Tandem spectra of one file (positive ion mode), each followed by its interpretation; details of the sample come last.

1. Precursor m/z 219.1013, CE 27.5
add_peak(91.0547, 11) <C7H7+ (C6H8O3 lost)>
add_peak(115.0543, 11) <C9H7+ (C4H8O3 lost)>
add_peak(128.0620, 11) <C10H8+•>
add_peak(129.0699, 44) <C10H9+ (C3H6O3 lost)>
add_peak(131.0494, 8) <C9H7O+ (C4H8O2 lost)>
add_peak(131.0856, 38) <C10H11+ (C3H4O3 lost)>
add_peak(141.0697, 38) <C11H9+ (C2H6O3 lost)>
add_peak(144.0570, 6)
add_peak(145.0646, 10) <C10H9O+ (C3H6O2 lost)>
add_peak(146.0726, 6)
add_peak(157.0647, 22) <C11H9O+ (C2H6O2 lost)>
add_peak(158.0726, 23) <C11H10O+•>
add_peak(159.0803, 28) <C11H11O+ (C2H4O2 lost)>
add_peak(169.0645, 17) <C12H9O+ (CH6O2 lost)>
add_peak(170.0725, 9)
add_peak(174.0675, 78) <C11H10O2+•>
add_peak(175.0752, 14) <C11H11O2+ (C2H4O lost)>
add_peak(186.0675, 19) <C12H10O2+•>
add_peak(189.0908, 100) <C12H13O2+ (CH2O lost)>
add_peak(191.1062, 6) <C12H15O2+ (CO lost)>
add_peak(201.0908, 44) <C13H13O2+ (H2O lost)>
add_peak(219.1013, 91) <C13H15O3+ (precursor)>
Assignment: The ion is C13H15O3+.

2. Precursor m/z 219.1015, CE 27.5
add_peak(91.0547, 11) <C7H7+ (C6H8O3 lost)>
add_peak(115.0544, 11) <C9H7+ (C4H8O3 lost)>
add_peak(128.0621, 11) <C10H8+•>
add_peak(129.0700, 41) <C10H9+ (C3H6O3 lost)>
add_peak(131.0491, 9) <C9H7O+ (C4H8O2 lost)>
add_peak(131.0856, 38) <C10H11+ (C3H4O3 lost)>
add_peak(141.0698, 36) <C11H9+ (C2H6O3 lost)>
add_peak(145.0648, 7) <C10H9O+ (C3H6O2 lost)>
add_peak(146.0726, 6)
add_peak(157.0647, 23) <C11H9O+ (C2H6O2 lost)>
add_peak(158.0727, 21) <C11H10O+•>
add_peak(159.0804, 26) <C11H11O+ (C2H4O2 lost)>
add_peak(160.0520, 7)
add_peak(169.0646, 16) <C12H9O+ (CH6O2 lost)>
add_peak(170.0725, 7)
add_peak(174.0676, 79) <C11H10O2+•>
add_peak(175.0751, 18) <C11H11O2+ (C2H4O lost)>
add_peak(186.0674, 21) <C12H10O2+•>
add_peak(189.0909, 100) <C12H13O2+ (CH2O lost)>
add_peak(191.1063, 8) <C12H15O2+ (CO lost)>
add_peak(201.0910, 35) <C13H13O2+ (H2O lost)>
add_peak(219.1014, 96) <C13H15O3+ (precursor)>
Assignment: The ion is C13H15O3+.

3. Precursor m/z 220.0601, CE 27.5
add_peak(178.0496, 100) <C9H8NO3+ (C2H2O lost)>
add_peak(206.0445, 21) <C10H8NO4+ (CH2 lost)>
add_peak(220.0602, 23) <C11H10NO4+ (precursor)>
Assignment: Likely formula C11H9NO4 ([M+H]+, ion C11H10NO4+).

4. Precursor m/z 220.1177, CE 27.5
add_peak(57.0707, 7) <C4H9+ (C5H9NO5 lost)>
add_peak(59.0500, 5) <C3H7O+ (C6H11NO4 lost)>
add_peak(67.0550, 7) <C5H7+ (C4H11NO5 lost)>
add_peak(69.0706, 5) <C5H9+ (C4H9NO5 lost)>
add_peak(70.0295, 8) <C3H4NO+ (C6H14O4 lost)>
add_peak(72.0451, 14) <C3H6NO+ (C6H12O4 lost)>
add_peak(73.0290, 5) <C3H5O2+ (C6H13NO3 lost)>
add_peak(85.0654, 13) <C5H9O+ (C4H9NO4 lost)>
add_peak(90.0555, 100) <C3H8NO2+ (C6H10O3 lost)>
add_peak(95.0496, 8) <C6H7O+ (C3H11NO4 lost)>
add_peak(98.0241, 14) <C4H4NO2+ (C5H14O3 lost)>
add_peak(103.0758, 8) <C5H11O2+ (C4H7NO3 lost)>
add_peak(116.0344, 15) <C4H6NO3+ (C5H12O2 lost)>
add_peak(124.0758, 20) <C7H10NO+ (C2H8O4 lost)>
add_peak(142.0863, 9) <C7H12NO2+ (C2H6O3 lost)>
add_peak(184.0967, 20) <C9H14NO3+ (2 H2O lost)>
add_peak(202.1072, 29) <C9H16NO4+ (H2O lost)>
add_peak(220.1178, 28) <C9H18NO5+ (precursor)>
Assignment: Level 2: pantothenic acid | C9H17NO5 | [M+H]+ | CC(C)(CO)C(O)C(=O)NCCC(=O)O.

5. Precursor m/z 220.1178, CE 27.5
add_peak(57.0707, 7) <C4H9+ (C5H9NO5 lost)>
add_peak(59.0498, 7) <C3H7O+ (C6H11NO4 lost)>
add_peak(67.0549, 6) <C5H7+ (C4H11NO5 lost)>
add_peak(69.0706, 6) <C5H9+ (C4H9NO5 lost)>
add_peak(70.0294, 10) <C3H4NO+ (C6H14O4 lost)>
add_peak(72.0451, 17) <C3H6NO+ (C6H12O4 lost)>
add_peak(85.0654, 13) <C5H9O+ (C4H9NO4 lost)>
add_peak(90.0555, 100) <C3H8NO2+ (C6H10O3 lost)>
add_peak(95.0496, 9) <C6H7O+ (C3H11NO4 lost)>
add_peak(98.0240, 14) <C4H4NO2+ (C5H14O3 lost)>
add_peak(103.0757, 9) <C5H11O2+ (C4H7NO3 lost)>
add_peak(113.0599, 5) <C6H9O2+ (C3H9NO3 lost)>
add_peak(116.0343, 15) <C4H6NO3+ (C5H12O2 lost)>
add_peak(124.0757, 21) <C7H10NO+ (C2H8O4 lost)>
add_peak(142.0862, 10) <C7H12NO2+ (C2H6O3 lost)>
add_peak(184.0967, 19) <C9H14NO3+ (2 H2O lost)>
add_peak(202.1072, 26) <C9H16NO4+ (H2O lost)>
add_peak(220.1178, 25) <C9H18NO5+ (precursor)>
Assignment: [M+H]+ of pantothenic acid (C9H17NO5); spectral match. CC(C)(CO)C(O)C(=O)NCCC(=O)O. (Organic oxygen compounds / Organooxygen compounds).

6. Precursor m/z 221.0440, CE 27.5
add_peak(55.0186, 11) <C3H3O+ (C8H6O4 lost)>
add_peak(65.0393, 4) <C5H5+ (C6H4O5 lost)>
add_peak(79.0547, 3)
add_peak(91.0547, 40) <C7H7+ (C4H2O5 lost)>
add_peak(95.0496, 5)
add_peak(103.0546, 26) <C8H7+ (C3H2O5 lost)>
add_peak(105.0338, 4) <C7H5O+ (C4H4O4 lost)>
add_peak(105.0699, 3) <C8H9+ (C3O5 lost)>
add_peak(119.0492, 32) <C8H7O+ (C3H2O4 lost)>
add_peak(129.0335, 3) <C9H5O+ (C2H4O4 lost)>
add_peak(131.0491, 14) <C9H7O+ (C2H2O4 lost)>
add_peak(137.0595, 5) <C8H9O2+ (C3O3 lost)>
add_peak(147.0439, 48) <C9H7O2+ (C2H2O3 lost)>
add_peak(153.0180, 8) <C7H5O4+ (C4H4O lost)>
add_peak(159.0439, 16) <C10H7O2+ (CH2O3 lost)>
add_peak(165.0546, 14) <C9H9O3+ (C2O2 lost)>
add_peak(175.0388, 61) <C10H7O3+ (CH2O2 lost)>
add_peak(177.0545, 3) <C10H9O3+ (CO2 lost)>
add_peak(193.0493, 31) <C10H9O4+ (CO lost)>
add_peak(203.0336, 37) <C11H7O4+ (H2O lost)>
add_peak(221.0441, 100) <C11H9O5+ (precursor)>
Assignment: Likely formula C11H8O5 ([M+H]+, ion C11H9O5+).

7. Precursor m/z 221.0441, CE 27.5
add_peak(55.0187, 10) <C3H3O+ (C8H6O4 lost)>
add_peak(65.0393, 4) <C5H5+ (C6H4O5 lost)>
add_peak(67.0550, 3)
add_peak(79.0548, 4)
add_peak(81.0704, 4)
add_peak(91.0547, 36) <C7H7+ (C4H2O5 lost)>
add_peak(95.0496, 5)
add_peak(103.0545, 22) <C8H7+ (C3H2O5 lost)>
add_peak(109.1016, 3)
add_peak(119.0493, 34) <C8H7O+ (C3H2O4 lost)>
add_peak(119.0857, 4)
add_peak(131.0492, 13) <C9H7O+ (C2H2O4 lost)>
add_peak(137.0598, 4) <C8H9O2+ (C3O3 lost)>
add_peak(147.0439, 48) <C9H7O2+ (C2H2O3 lost)>
add_peak(153.0182, 8) <C7H5O4+ (C4H4O lost)>
add_peak(159.0439, 13) <C10H7O2+ (CH2O3 lost)>
add_peak(165.0546, 12) <C9H9O3+ (C2O2 lost)>
add_peak(175.0389, 56) <C10H7O3+ (CH2O2 lost)>
add_peak(177.0908, 6)
add_peak(193.0495, 29) <C10H9O4+ (CO lost)>
add_peak(203.0338, 37) <C11H7O4+ (H2O lost)>
add_peak(221.0443, 100) <C11H9O5+ (precursor)>
Assignment: The ion is C11H9O5+.

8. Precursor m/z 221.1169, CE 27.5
add_peak(117.0701, 5) <C9H9+ (C4H8O3 lost)>
add_peak(162.0675, 6)
add_peak(177.0909, 100) <C11H13O2+ (C2H4O lost)>
Assignment: The ion is C13H17O3+.
Ranked candidates: COc1cc(CCC=O)cc2c1OC(C)C2 as [M+H]+, p=0.17; 2-methoxy-6-(oxiran-2-ylmethyl)-4-prop-2-enylphenol, C=CCc1cc(CC2CO2)c(O)c(OC)c1 as [M+H]+, p=0.06; 3-(2-hydroxy-3-methoxy-5-prop-2-enylphenyl)propane-1,2-diol, C=CCc1cc(CC(O)CO)c(O)c(OC)c1 as [M+H-H2O]+, p=0.05; something else, p=0.72

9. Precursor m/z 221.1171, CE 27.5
add_peak(117.0701, 5) <C9H9+ (C4H8O3 lost)>
add_peak(162.0674, 6)
add_peak(177.0909, 100) <C11H13O2+ (C2H4O lost)>
Assignment: The ion is C13H17O3+.

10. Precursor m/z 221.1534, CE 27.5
add_peak(67.0549, 30) <C5H7+ (C9H14O2 lost)>
add_peak(69.0342, 23) <C4H5O+ (C10H16O lost)>
add_peak(79.0549, 23) <C6H7+ (C8H14O2 lost)>
add_peak(81.0705, 47) <C6H9+ (C8H12O2 lost)>
add_peak(83.0497, 29) <C5H7O+ (C9H14O lost)>
add_peak(91.0547, 32) <C7H7+ (C7H14O2 lost)>
add_peak(93.0704, 35) <C7H9+ (C7H12O2 lost)>
add_peak(95.0860, 38) <C7H11+ (C7H10O2 lost)>
add_peak(105.0702, 61) <C8H9+ (C6H12O2 lost)>
add_peak(107.0858, 37) <C8H11+ (C6H10O2 lost)>
add_peak(109.1014, 30) <C8H13+ (C6H8O2 lost)>
add_peak(119.0857, 94) <C9H11+ (C5H10O2 lost)>
add_peak(121.1013, 35) <C9H13+ (C5H8O2 lost)>
add_peak(133.1012, 90) <C10H13+ (C4H8O2 lost)>
add_peak(147.0803, 25) <C10H11O+ (C4H10O lost)>
add_peak(151.1117, 53) <C10H15O+ (C4H6O lost)>
add_peak(161.0958, 24) <C11H13O+ (C3H8O lost)>
add_peak(161.1324, 58) <C12H17+ (C2H4O2 lost)>
add_peak(165.0910, 80) <C10H13O2+ (C4H8 lost)>
add_peak(175.1118, 23) <C12H15O+ (C2H6O lost)>
add_peak(175.1479, 30) <C13H19+ (CH2O2 lost)>
add_peak(221.1535, 100) <C14H21O2+ (precursor)>
Assignment: The ion is C14H21O2+.

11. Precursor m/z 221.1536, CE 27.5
add_peak(55.0551, 37) <C4H7+ (C10H14O2 lost)>
add_peak(67.0550, 36) <C5H7+ (C9H14O2 lost)>
add_peak(69.0342, 73) <C4H5O+ (C10H16O lost)>
add_peak(79.0548, 50) <C6H7+ (C8H14O2 lost)>
add_peak(81.0705, 100) <C6H9+ (C8H12O2 lost)>
add_peak(83.0498, 45) <C5H7O+ (C9H14O lost)>
add_peak(91.0547, 31) <C7H7+ (C7H14O2 lost)>
add_peak(93.0704, 32) <C7H9+ (C7H12O2 lost)>
add_peak(95.0860, 46) <C7H11+ (C7H10O2 lost)>
add_peak(105.0703, 51) <C8H9+ (C6H12O2 lost)>
add_peak(107.0859, 36) <C8H11+ (C6H10O2 lost)>
add_peak(109.0651, 46) <C7H9O+ (C7H12O lost)>
add_peak(109.1015, 50) <C8H13+ (C6H8O2 lost)>
add_peak(111.0807, 27) <C7H11O+ (C7H10O lost)>
add_peak(119.0857, 61) <C9H11+ (C5H10O2 lost)>
add_peak(121.1013, 43) <C9H13+ (C5H8O2 lost)>
add_peak(123.0806, 41) <C8H11O+ (C6H10O lost)>
add_peak(133.1012, 40) <C10H13+ (C4H8O2 lost)>
add_peak(137.0596, 53) <C8H9O2+ (C6H12 lost)>
add_peak(137.0961, 44) <C9H13O+ (C5H8O lost)>
add_peak(177.0914, 35) <C11H13O2+ (C3H8 lost)>
add_peak(221.1533, 95) <C14H21O2+ (precursor)>
Assignment: The ion is C14H21O2+.

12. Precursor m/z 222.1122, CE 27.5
add_peak(60.0452, 3) <C2H6NO+ (C10H10O2 lost)>
add_peak(103.0546, 33) <C8H7+ (C4H9NO3 lost)>
add_peak(131.0491, 66) <C9H7O+ (C3H9NO2 lost)>
add_peak(137.0598, 9) <C8H9O2+ (C4H7NO lost)>
add_peak(148.0755, 4) <C9H10NO+ (C3H6O2 lost)>
add_peak(161.0833, 4)
add_peak(163.0753, 37) <C10H11O2+ (C2H5NO lost)>
add_peak(176.0705, 9) <C10H10NO2+ (C2H6O lost)>
add_peak(180.1019, 4) <C10H14NO2+ (C2H2O lost)>
add_peak(189.0781, 6)
add_peak(190.0861, 10) <C11H12NO2+ (CH4O lost)>
add_peak(207.0887, 10) <C11H13NO3+•>
add_peak(222.1123, 100) <C12H16NO3+ (precursor)>
Assignment: The ion is C12H16NO3+.
Ranked candidates for C12H15NO3 [M+H]+: N-[3-(4-hydroxy-3-methoxyphenyl)prop-2-enyl]acetamide, COc1cc(C=CCNC(C)=O)ccc1O, p=0.28; something else, p=0.72

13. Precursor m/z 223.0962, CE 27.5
add_peak(91.0548, 13) <C7H7+ (C5H8O4 lost)>
add_peak(93.0703, 11) <C7H9+ (C5H6O4 lost)>
add_peak(95.0497, 5) <C6H7O+ (C6H8O3 lost)>
add_peak(103.0546, 10) <C8H7+ (C4H8O4 lost)>
add_peak(105.0702, 9) <C8H9+ (C4H6O4 lost)>
add_peak(115.0541, 5) <C9H7+ (C3H8O4 lost)>
add_peak(117.0702, 7) <C9H9+ (C3H6O4 lost)>
add_peak(119.0492, 5) <C8H7O+ (C4H8O3 lost)>
add_peak(121.0650, 13) <C8H9O+ (C4H6O3 lost)>
add_peak(135.0804, 13) <C9H11O+ (C3H4O3 lost)>
add_peak(145.0648, 8) <C10H9O+ (C2H6O3 lost)>
add_peak(147.0443, 6) <C9H7O2+ (C3H8O2 lost)>
add_peak(148.0518, 7)
add_peak(149.0598, 7) <C9H9O2+ (C3H6O2 lost)>
add_peak(153.0546, 10) <C8H9O3+ (C4H6O lost)>
add_peak(163.0753, 10) <C10H11O2+ (C2H4O2 lost)>
add_peak(166.0624, 10) <C9H10O3+•>
add_peak(181.0857, 82) <C10H13O3+ (C2H2O lost)>
add_peak(191.0702, 11) <C11H11O3+ (CH4O lost)>
add_peak(193.0495, 7) <C10H9O4+ (C2H6 lost)>
add_peak(205.0861, 11) <C12H13O3+ (H2O lost)>
add_peak(223.0963, 100) <C12H15O4+ (precursor)>
Assignment: The ion is C12H15O4+.

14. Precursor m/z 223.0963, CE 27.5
add_peak(67.0550, 8) <C5H7+ (C7H8O4 lost)>
add_peak(79.0549, 9) <C6H7+ (C6H8O4 lost)>
add_peak(81.0704, 11) <C6H9+ (C6H6O4 lost)>
add_peak(91.0547, 15) <C7H7+ (C5H8O4 lost)>
add_peak(93.0703, 15) <C7H9+ (C5H6O4 lost)>
add_peak(95.0859, 10) <C7H11+ (C5H4O4 lost)>
add_peak(103.0547, 14) <C8H7+ (C4H8O4 lost)>
add_peak(105.0701, 10) <C8H9+ (C4H6O4 lost)>
add_peak(107.0856, 7) <C8H11+ (C4H4O4 lost)>
add_peak(117.0701, 6) <C9H9+ (C3H6O4 lost)>
add_peak(121.0649, 15) <C8H9O+ (C4H6O3 lost)>
add_peak(135.0803, 13) <C9H11O+ (C3H4O3 lost)>
add_peak(145.0646, 11) <C10H9O+ (C2H6O3 lost)>
add_peak(149.0599, 7) <C9H9O2+ (C3H6O2 lost)>
add_peak(153.0545, 12) <C8H9O3+ (C4H6O lost)>
add_peak(163.0756, 12) <C10H11O2+ (C2H4O2 lost)>
add_peak(166.0624, 9) <C9H10O3+•>
add_peak(181.0858, 82) <C10H13O3+ (C2H2O lost)>
add_peak(191.0700, 15) <C11H11O3+ (CH4O lost)>
add_peak(193.0495, 7) <C10H9O4+ (C2H6 lost)>
add_peak(205.0862, 12) <C12H13O3+ (H2O lost)>
add_peak(223.0961, 100) <C12H15O4+ (precursor)>
Assignment: The ion is C12H15O4+.

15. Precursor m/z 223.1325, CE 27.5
add_peak(55.0550, 4) <C4H7+ (C9H12O3 lost)>
add_peak(67.0550, 7) <C5H7+ (C8H12O3 lost)>
add_peak(79.0548, 5) <C6H7+ (C7H12O3 lost)>
add_peak(81.0705, 9) <C6H9+ (C7H10O3 lost)>
add_peak(91.0547, 4) <C7H7+ (C6H12O3 lost)>
add_peak(93.0704, 4) <C7H9+ (C6H10O3 lost)>
add_peak(95.0496, 100) <C6H7O+ (C7H12O2 lost)>
add_peak(95.0859, 6) <C7H11+ (C6H8O3 lost)>
add_peak(145.1010, 5) <C11H13+ (C2H6O3 lost)>
add_peak(163.1116, 13) <C11H15O+ (C2H4O2 lost)>
Assignment: The ion is C13H19O3+.

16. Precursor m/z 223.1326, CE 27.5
add_peak(55.0550, 4) <C4H7+ (C9H12O3 lost)>
add_peak(67.0550, 6) <C5H7+ (C8H12O3 lost)>
add_peak(79.0549, 4) <C6H7+ (C7H12O3 lost)>
add_peak(81.0705, 9) <C6H9+ (C7H10O3 lost)>
add_peak(91.0547, 4) <C7H7+ (C6H12O3 lost)>
add_peak(93.0703, 4) <C7H9+ (C6H10O3 lost)>
add_peak(95.0496, 100) <C6H7O+ (C7H12O2 lost)>
add_peak(145.1010, 4) <C11H13+ (C2H6O3 lost)>
add_peak(163.1116, 12) <C11H15O+ (C2H4O2 lost)>
Assignment: The ion is C13H19O3+.

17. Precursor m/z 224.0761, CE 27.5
add_peak(55.0186, 46) <C3H3O+ (C4H11NO6 lost)>
add_peak(56.9656, 22)
add_peak(57.0342, 40) <C3H5O+ (C4H9NO6 lost)>
add_peak(69.0341, 22) <C4H5O+ (C3H9NO6 lost)>
add_peak(71.0497, 21) <C4H7O+ (C3H7NO6 lost)>
add_peak(73.0291, 34) <C3H5O2+ (C4H9NO5 lost)>
add_peak(83.0493, 26) <C5H7O+ (C2H7NO6 lost)>
add_peak(84.0450, 30)
add_peak(85.0287, 36) <C4H5O2+ (C3H9NO5 lost)>
add_peak(87.0445, 30) <C4H7O2+ (C3H7NO5 lost)>
add_peak(101.0237, 56) <C4H5O3+ (C3H9NO4 lost)>
add_peak(110.0714, 20)
add_peak(115.0391, 72) <C5H7O3+ (C2H7NO4 lost)>
add_peak(129.0182, 100) <C5H5O4+ (C2H9NO3 lost)>
add_peak(130.0199, 29)
add_peak(143.0344, 32) <C6H7O4+ (CH7NO3 lost)>
add_peak(157.0132, 60) <C6H5O5+ (CH9NO2 lost)>
add_peak(161.0443, 80) <C6H9O5+ (CH5NO2 lost)>
add_peak(178.0869, 20)
add_peak(189.0391, 92) <C7H9O6+ (H2O + NH3 lost)>
add_peak(201.0070, 26)
add_peak(224.0723, 27)
Assignment: The ion is C7H14NO7+.

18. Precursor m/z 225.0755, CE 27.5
add_peak(69.9104, 7)
add_peak(85.0290, 11)
add_peak(91.0547, 59) <C7H7+ benzyl/tropylium>
add_peak(95.0498, 5) <C6H7O+ (C5H6O4 lost)>
add_peak(118.0415, 7)
add_peak(119.0493, 66) <C8H7O+ (C3H6O4 lost)>
add_peak(123.1173, 8)
add_peak(147.0440, 50) <C9H7O2+ coumaroyl acylium>
add_peak(149.0231, 11) <C8H5O3+ (C3H8O2 lost)>
add_peak(157.0397, 4)
add_peak(164.0469, 6)
add_peak(175.0390, 83) <C10H7O3+ (CH6O2 lost)>
add_peak(179.0706, 6) <C10H11O3+ (CH2O2 lost)>
add_peak(192.0415, 25) <C10H8O4+•>
add_peak(207.0651, 100) <C11H11O4+ (H2O lost)>
Assignment: Sinapic acid, C11H12O5, [M+H]+, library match (level 2). SMILES COc1cc(C=CC(=O)O)cc(OC)c1O. (Cinnamic acids and derivatives).

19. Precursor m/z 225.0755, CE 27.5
add_peak(57.0707, 9)
add_peak(67.0550, 7)
add_peak(69.0706, 11)
add_peak(69.9904, 7)
add_peak(81.0705, 6)
add_peak(83.0499, 9)
add_peak(91.0548, 64) <C7H7+ (C4H6O5 lost)>
add_peak(95.0497, 11) <C6H7O+ (C5H6O4 lost)>
add_peak(95.0859, 7)
add_peak(107.0860, 7)
add_peak(118.0416, 6)
add_peak(119.0493, 64) <C8H7O+ (C3H6O4 lost)>
add_peak(123.0443, 8) <C7H7O2+ (C4H6O3 lost)>
add_peak(147.0441, 51) <C9H7O2+ (C2H6O3 lost)>
add_peak(149.0232, 8) <C8H5O3+ (C3H8O2 lost)>
add_peak(163.1117, 7)
add_peak(164.0464, 7)
add_peak(175.0390, 79) <C10H7O3+ (CH6O2 lost)>
add_peak(183.0654, 8) <C9H11O4+ (C2H2O lost)>
add_peak(192.0417, 24) <C10H8O4+•>
add_peak(207.0652, 100) <C11H11O4+ (H2O lost)>
add_peak(207.1379, 7)
Assignment: Formula C11H12O5, ion [M+H]+. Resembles Sinapic acid (COc1cc(C=CC(=O)O)cc(OC)c1O) but not peak for peak; possibly an isomer. Belongs to Phenylpropanoids and polyketides / Cinnamic acids and derivatives.

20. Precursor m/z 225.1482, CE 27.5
add_peak(81.0705, 20) <C6H9+ (C7H12O3 lost)>
add_peak(83.0498, 100) <C5H7O+ (C8H14O2 lost)>
add_peak(91.0547, 19) <C7H7+ (C6H14O3 lost)>
add_peak(95.0496, 18) <C6H7O+ (C7H14O2 lost)>
add_peak(95.0859, 22) <C7H11+ (C6H10O3 lost)>
add_peak(99.0445, 21) <C5H7O2+ (C8H14O lost)>
add_peak(99.0809, 30) <C6H11O+ (C7H10O2 lost)>
add_peak(105.0701, 20) <C8H9+ (C5H12O3 lost)>
add_peak(107.0859, 31) <C8H11+ (C5H10O3 lost)>
add_peak(109.0651, 74) <C7H9O+ (C6H12O2 lost)>
add_peak(111.0443, 47) <C6H7O2+ (C7H14O lost)>
add_peak(121.1012, 20) <C9H13+ (C4H8O3 lost)>
add_peak(123.0806, 97) <C8H11O+ (C5H10O2 lost)>
add_peak(125.0598, 18) <C7H9O2+ (C6H12O lost)>
add_peak(125.0962, 19) <C8H13O+ (C5H8O2 lost)>
add_peak(149.0962, 21) <C10H13O+ (C3H8O2 lost)>
add_peak(151.0752, 23) <C9H11O2+ (C4H10O lost)>
add_peak(163.1115, 28) <C11H15O+ (C2H6O2 lost)>
add_peak(165.1273, 18) <C11H17O+ (C2H4O2 lost)>
add_peak(167.1067, 17) <C10H15O2+ (C3H6O lost)>
add_peak(207.1378, 32) <C13H19O2+ (H2O lost)>
add_peak(225.1478, 33) <C13H21O3+ (precursor)>
Assignment: The ion is C13H21O3+.

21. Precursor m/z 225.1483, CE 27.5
add_peak(55.0550, 7) <C4H7+ (C9H14O3 lost)>
add_peak(79.0549, 6) <C6H7+ (C7H14O3 lost)>
add_peak(81.0705, 10) <C6H9+ (C7H12O3 lost)>
add_peak(83.0498, 74) <C5H7O+ (C8H14O2 lost)>
add_peak(91.0549, 7) <C7H7+ (C6H14O3 lost)>
add_peak(93.0703, 7) <C7H9+ (C6H12O3 lost)>
add_peak(95.0860, 12) <C7H11+ (C6H10O3 lost)>
add_peak(99.0809, 24) <C6H11O+ (C7H10O2 lost)>
add_peak(105.0703, 6) <C8H9+ (C5H12O3 lost)>
add_peak(107.0859, 16) <C8H11+ (C5H10O3 lost)>
add_peak(109.0651, 55) <C7H9O+ (C6H12O2 lost)>
add_peak(111.0444, 30) <C6H7O2+ (C7H14O lost)>
add_peak(119.0855, 9) <C9H11+ (C4H10O3 lost)>
add_peak(121.1014, 9) <C9H13+ (C4H8O3 lost)>
add_peak(123.0806, 100) <C8H11O+ (C5H10O2 lost)>
add_peak(125.0962, 14) <C8H13O+ (C5H8O2 lost)>
add_peak(149.0960, 12) <C10H13O+ (C3H8O2 lost)>
add_peak(163.1115, 7) <C11H15O+ (C2H6O2 lost)>
add_peak(165.1273, 11) <C11H17O+ (C2H4O2 lost)>
add_peak(167.1067, 11) <C10H15O2+ (C3H6O lost)>
add_peak(207.1378, 21) <C13H19O2+ (H2O lost)>
add_peak(225.1486, 19) <C13H21O3+ (precursor)>
Assignment: The ion is C13H21O3+.

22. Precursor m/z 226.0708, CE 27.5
add_peak(138.0548, 4) <C7H8NO2+ (C3H4O3 lost)>
add_peak(148.0391, 6) <C8H6NO2+ (C2H6O3 lost)>
add_peak(153.0181, 5) <C7H5O4+ (C3H7NO lost)>
add_peak(166.0498, 9) <C8H8NO3+ (C2H4O2 lost)>
add_peak(177.0182, 5) <C9H5O4+ (CH7NO lost)>
add_peak(194.0447, 100) <C9H8NO4+ (CH4O lost)>
add_peak(226.0708, 18) <C10H12NO5+ (precursor)>
Assignment: Likely formula C10H11NO5 ([M+H]+, ion C10H12NO5+).

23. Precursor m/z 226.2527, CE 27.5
add_peak(55.0551, 15) <C4H7+ (C11H25N lost)>
add_peak(57.0707, 4) <C4H9+ (C11H23N lost)>
add_peak(67.0550, 2) <C5H7+ (C10H25N lost)>
add_peak(69.0706, 24) <C5H9+ (C10H23N lost)>
add_peak(71.0499, 5)
add_peak(71.0862, 2) <C5H11+ (C10H21N lost)>
add_peak(81.0706, 2) <C6H9+ (C9H23N lost)>
add_peak(83.0861, 12) <C6H11+ (C9H21N lost)>
add_peak(86.0970, 9) <C5H12N+ (C10H20 lost)>
add_peak(91.0548, 1)
add_peak(93.0705, 1)
add_peak(95.0863, 1) <C7H11+ (C8H21N lost)>
add_peak(97.1016, 6) <C7H13+ (C8H19N lost)>
add_peak(100.1126, 1) <C6H14N+ (C9H18 lost)>
add_peak(111.1171, 1) <C8H15+ (C7H17N lost)>
add_peak(128.1435, 7) <C8H18N+ (C7H14 lost)>
add_peak(226.2527, 100) <C15H32N+ (precursor)>
Assignment: Likely formula C15H31N ([M+H]+, ion C15H32N+).
Ranked candidates for C15H31N [M+H]+: 2-methyl-6-nonylpiperidine, CCCCCCCCCC1CCCC(C)N1, p=0.28; Pyrrolidine, 2-butyl-5-heptyl-, (2R,5R)-rel-, CCCCCCCC1CCC(CCCC)N1, p=0.09; 2,6-dipentylpiperidine, CCCCCC1CCCC(CCCCC)N1, p=0.04; 2-hexyl-5-pentylpyrrolidine, CCCCCCC1CCC(CCCCC)N1, p=0.04; something else, p=0.55

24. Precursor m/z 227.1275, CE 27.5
add_peak(55.0186, 13) <C3H3O+ (C9H16O3 lost)>
add_peak(55.0550, 24) <C4H7+ (C8H12O4 lost)>
add_peak(67.0549, 31) <C5H7+ (C7H12O4 lost)>
add_peak(69.0705, 18) <C5H9+ (C7H10O4 lost)>
add_peak(79.0549, 43) <C6H7+ (C6H12O4 lost)>
add_peak(81.0704, 38) <C6H9+ (C6H10O4 lost)>
add_peak(83.0862, 23)
add_peak(91.0547, 15) <C7H7+ (C5H12O4 lost)>
add_peak(93.0703, 57) <C7H9+ (C5H10O4 lost)>
add_peak(95.0860, 67) <C7H11+ (C5H8O4 lost)>
add_peak(105.0703, 13) <C8H9+ (C4H10O4 lost)>
add_peak(107.0494, 18) <C7H7O+ (C5H12O3 lost)>
add_peak(107.0859, 48) <C8H11+ (C4H8O4 lost)>
add_peak(119.0855, 15) <C9H11+ (C3H8O4 lost)>
add_peak(121.0648, 15) <C8H9O+ (C4H10O3 lost)>
add_peak(121.1013, 24) <C9H13+ (C3H6O4 lost)>
add_peak(135.1167, 75) <C10H15+ (C2H4O4 lost)>
add_peak(145.1011, 38) <C11H13+ (CH6O4 lost)>
add_peak(163.1116, 100) <C11H15O+ (CH2O2 + H2O lost)>
add_peak(167.0698, 24) <C9H11O3+ (C3H8O lost)>
add_peak(181.1222, 19) <C11H17O2+ (CH2O2 lost)>
add_peak(227.1268, 91) <C12H19O4+ (precursor)>
Assignment: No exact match. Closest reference: Dihydroactinidiolide, CC1(C)CCCC2(C)OC(=O)C=C12 ([M+H]+ 181.1223), shifted by +46.0055 (+CH2O2). So [M+H]+ of C12H18O4. Treat the relationship as a lead only.

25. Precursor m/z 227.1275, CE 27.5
add_peak(55.0187, 35) <C3H3O+ (C9H16O3 lost)>
add_peak(55.0551, 6) <C4H7+ (C8H12O4 lost)>
add_peak(67.0549, 13) <C5H7+ (C7H12O4 lost)>
add_peak(69.0707, 19) <C5H9+ (C7H10O4 lost)>
add_peak(79.0549, 7) <C6H7+ (C6H12O4 lost)>
add_peak(81.0705, 10) <C6H9+ (C6H10O4 lost)>
add_peak(85.0653, 13) <C5H9O+ (C7H10O3 lost)>
add_peak(93.0703, 15) <C7H9+ (C5H10O4 lost)>
add_peak(95.0860, 24) <C7H11+ (C5H8O4 lost)>
add_peak(97.0653, 17) <C6H9O+ (C6H10O3 lost)>
add_peak(99.0443, 7) <C5H7O2+ (C7H12O2 lost)>
add_peak(100.1123, 8)
add_peak(105.0703, 13) <C8H9+ (C4H10O4 lost)>
add_peak(107.0859, 37) <C8H11+ (C4H8O4 lost)>
add_peak(109.0651, 9) <C7H9O+ (C5H10O3 lost)>
add_peak(121.1013, 10) <C9H13+ (C3H6O4 lost)>
add_peak(123.0807, 14) <C8H11O+ (C4H8O3 lost)>
add_peak(151.0753, 14) <C9H11O2+ (C3H8O2 lost)>
add_peak(163.1116, 18) <C11H15O+ (CH2O2 + H2O lost)>
add_peak(167.1069, 7) <C10H15O2+ (C2H4O2 lost)>
add_peak(169.0859, 100) <C9H13O3+ (C3H6O lost)>
add_peak(181.1220, 7) <C11H17O2+ (CH2O2 lost)>
Assignment: Likely formula C12H18O4 ([M+H]+, ion C12H19O4+).
